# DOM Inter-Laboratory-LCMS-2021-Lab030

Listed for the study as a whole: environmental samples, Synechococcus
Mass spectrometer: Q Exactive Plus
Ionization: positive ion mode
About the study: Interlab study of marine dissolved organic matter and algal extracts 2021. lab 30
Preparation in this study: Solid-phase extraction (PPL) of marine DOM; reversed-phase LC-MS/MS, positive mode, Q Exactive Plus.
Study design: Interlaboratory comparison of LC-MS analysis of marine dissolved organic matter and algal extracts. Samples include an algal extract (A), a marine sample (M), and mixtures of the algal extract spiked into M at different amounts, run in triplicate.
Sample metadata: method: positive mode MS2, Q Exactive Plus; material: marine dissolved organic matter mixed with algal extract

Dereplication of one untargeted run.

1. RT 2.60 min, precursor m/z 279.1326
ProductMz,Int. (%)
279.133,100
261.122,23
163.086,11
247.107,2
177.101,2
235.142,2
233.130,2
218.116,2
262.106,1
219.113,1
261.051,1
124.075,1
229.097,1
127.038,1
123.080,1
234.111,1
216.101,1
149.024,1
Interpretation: Tentative composition C14H19N2O4+. Confidence 0.88.
Annotated peaks: 279.133 = precursor | 262.106 = C14H16NO4+ (loss of NH3) | 261.122 = C14H17N2O3+ (loss of H2O) | 247.107 = C13H15N2O3+ (loss of CH4O) | 235.142 = C13H19N2O2+ (loss of CO2) | 218.116 = C13H16NO2+ (loss of CH3NO2) | 177.101 = C10H13N2O+ | 163.086 = C9H11N2O+ | 124.075 = C7H10NO+

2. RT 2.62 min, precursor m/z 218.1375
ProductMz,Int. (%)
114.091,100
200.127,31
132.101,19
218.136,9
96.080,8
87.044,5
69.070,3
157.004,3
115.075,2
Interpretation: Ion formula C10H20NO4+; adduct and structure open. Confidence 1.00.
Annotated peaks: 218.136 = precursor | 200.127 = C10H18NO3+ (loss of H2O) | 132.101 = C6H14NO2+ (loss of C4H6O2) | 114.091 = C6H12NO+ | 96.080 = C6H10N+ | 87.044 = C4H7O2+

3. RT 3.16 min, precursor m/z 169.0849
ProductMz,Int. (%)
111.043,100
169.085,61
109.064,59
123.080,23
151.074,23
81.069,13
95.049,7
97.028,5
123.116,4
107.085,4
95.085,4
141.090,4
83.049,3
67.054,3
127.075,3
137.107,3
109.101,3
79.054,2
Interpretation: Ion formula C9H13O3+; adduct and structure open. Confidence 1.00.
Annotated peaks: 169.085 = precursor | 151.074 = C9H11O2+ (loss of H2O) | 123.080 = C8H11O+ (loss of CH2O2) | 111.043 = C6H7O2+ (loss of C3H6O) | 109.064 = C7H9O+ (loss of C2H4O2) | 107.085 = C8H11+ (loss of CH2O3) | 97.028 = C5H5O2+ (loss of C4H8O) | 95.049 = C6H7O+ (loss of C3H6O2) | 81.069 = C6H9+ (loss of C3H4O3)

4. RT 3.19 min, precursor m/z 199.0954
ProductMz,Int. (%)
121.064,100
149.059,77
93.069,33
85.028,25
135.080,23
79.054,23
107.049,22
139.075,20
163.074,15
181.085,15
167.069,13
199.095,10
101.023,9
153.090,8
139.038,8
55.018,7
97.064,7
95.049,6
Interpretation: Ion formula C10H15O4+; adduct and structure open. Confidence 1.00.
Annotated peaks: 199.095 = precursor | 181.085 = C10H13O3+ (loss of H2O) | 167.069 = C9H11O3+ (loss of CH4O) | 163.074 = C10H11O2+ (loss of 2 H2O) | 153.090 = C9H13O2+ (loss of CH2O2) | 149.059 = C9H9O2+ (loss of CH6O2) | 139.075 = C8H11O2+ (loss of C2H4O2) | 139.038 = C7H7O3+ (loss of C3H8O) | 135.080 = C9H11O+ (loss of CH2O2 + H2O) | 121.064 = C8H9O+ (loss of C2H6O3) | 107.049 = C7H7O+ (loss of C3H8O3) | 101.023 = C4H5O3+ (loss of C6H10O) | 97.064 = C6H9O+ | 95.049 = C6H7O+ | 93.069 = C7H9+ | 85.028 = C4H5O2+ | 79.054 = C6H7+ | 55.018 = C3H3O+

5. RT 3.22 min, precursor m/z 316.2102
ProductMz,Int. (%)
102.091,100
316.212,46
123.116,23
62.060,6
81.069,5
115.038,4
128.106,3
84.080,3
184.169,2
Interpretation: C16H30NO5+; most likely C16H29NO5 as [M+H]+. No structure assigned. Likely class: Fatty Acyls. Confidence 0.91.
Chance of each structure for C16H29NO5 [M+H]+: COC(=O)CCC(=O)OCCN1C(C)(C)CC(O)CC1(C)C 11% | CC1(C)CC(OC(=O)CCCC(=O)O)CC(C)(C)N1CCO (in silico) 3% | COC(=O)CCC(=O)OC1CC(C)(C)N(CCO)C(C)(C)C1 (in silico) 3% | none of these 83%
Annotated peaks: 316.212 = precursor | 123.116 = C9H15+ | 102.091 = C5H12NO+ | 81.069 = C6H9+ | 62.060 = C2H8NO+

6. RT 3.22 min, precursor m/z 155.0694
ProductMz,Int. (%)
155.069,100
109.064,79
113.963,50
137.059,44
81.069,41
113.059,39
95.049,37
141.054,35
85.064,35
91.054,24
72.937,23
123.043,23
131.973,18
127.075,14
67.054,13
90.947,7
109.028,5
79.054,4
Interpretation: Ion formula C8H11O3+; adduct and structure open. May be an in-source fragment. Confidence 0.99.
Annotated peaks: 155.069 = precursor | 141.054 = C7H9O3+ (loss of CH2) | 137.059 = C8H9O2+ (loss of H2O) | 127.075 = C7H11O2+ (loss of CO) | 123.043 = C7H7O2+ (loss of CH4O) | 113.059 = C6H9O2+ (loss of C2H2O) | 109.064 = C7H9O+ (loss of CH2O2) | 109.028 = C6H5O2+ (loss of C2H6O) | 95.049 = C6H7O+ (loss of C2H4O2) | 91.054 = C7H7+ (loss of CH2O2 + H2O) | 85.064 = C5H9O+ (loss of C3H2O2) | 81.069 = C6H9+ (loss of C2H2O3) | 79.054 = C6H7+ (loss of C2H4O3) | 67.054 = C5H7+ (loss of C3H4O3)

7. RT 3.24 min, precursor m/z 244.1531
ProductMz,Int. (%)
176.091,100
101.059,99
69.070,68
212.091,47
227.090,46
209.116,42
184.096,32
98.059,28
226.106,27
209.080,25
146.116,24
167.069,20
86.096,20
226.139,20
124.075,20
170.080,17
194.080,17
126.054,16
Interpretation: Ion formula C12H22NO4+; adduct and structure open. Confidence 1.00.
Annotated peaks: 209.116 = C12H17O3+ (loss of H2O + NH3) | 184.096 = C9H14NO3+ (loss of C3H8O) | 176.091 = C7H14NO4+ (loss of C5H8) | 170.080 = C8H12NO3+ (loss of C4H10O) | 167.069 = C9H11O3+ (loss of C3H11NO) | 146.116 = C7H16NO2+ (loss of C5H6O2) | 126.054 = C6H8NO2+ | 124.075 = C7H10NO+ | 101.059 = C5H9O2+ | 98.059 = C5H8NO+ | 86.096 = C5H12N+ | 69.070 = C5H9+

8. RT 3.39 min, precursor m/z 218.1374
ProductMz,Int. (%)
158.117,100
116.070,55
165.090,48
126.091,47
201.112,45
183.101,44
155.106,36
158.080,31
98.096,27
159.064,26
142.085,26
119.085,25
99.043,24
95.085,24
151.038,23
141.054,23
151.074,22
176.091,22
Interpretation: Ion formula C10H20NO4+; adduct and structure open. Confidence 1.00.
Annotated peaks: 183.101 = C10H15O3+ (loss of H2O + NH3) | 176.091 = C7H14NO4+ (loss of C3H6) | 165.090 = C10H13O2+ (loss of 2 H2O + NH3) | 159.064 = C7H11O4+ (loss of C3H9N) | 158.117 = C8H16NO2+ (loss of C2H4O2) | 158.080 = C7H12NO3+ (loss of C3H8O) | 155.106 = C9H15O2+ (loss of CH5NO2) | 151.074 = C9H11O2+ (loss of CH9NO2) | 142.085 = C7H12NO2+ (loss of C3H8O2) | 141.054 = C7H9O3+ (loss of C3H11NO) | 126.091 = C7H12NO+ (loss of C3H8O3) | 119.085 = C9H11+ (loss of CH9NO4) | 116.070 = C5H10NO2+ | 99.043 = C5H7O2+ | 98.096 = C6H12N+ | 95.085 = C7H11+
